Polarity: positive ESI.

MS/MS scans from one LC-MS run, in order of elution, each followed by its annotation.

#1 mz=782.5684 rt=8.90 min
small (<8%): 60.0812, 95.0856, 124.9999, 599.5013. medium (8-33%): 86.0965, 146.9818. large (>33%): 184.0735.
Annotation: Assigned ions: 146.9818 C2H5NaO4P+, 86.0965 C5H12N+. Composition C42H82NNaO8P+; not identified further. Class: Glycerophospholipids.

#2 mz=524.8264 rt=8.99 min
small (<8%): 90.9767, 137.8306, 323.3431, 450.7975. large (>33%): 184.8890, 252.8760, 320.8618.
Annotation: Not annotated.

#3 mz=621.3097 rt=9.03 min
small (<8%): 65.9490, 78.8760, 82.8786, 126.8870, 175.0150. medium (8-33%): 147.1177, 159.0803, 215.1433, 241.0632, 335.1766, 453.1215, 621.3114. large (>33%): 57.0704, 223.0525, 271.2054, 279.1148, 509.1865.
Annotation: Fragments: 509.1865 C25H35O7P2+, 279.1148 C15H20O3P+, 223.0525 C11H12O3P+, 57.0704 C4H9+. Composition C33H51O7P2+; not identified further.
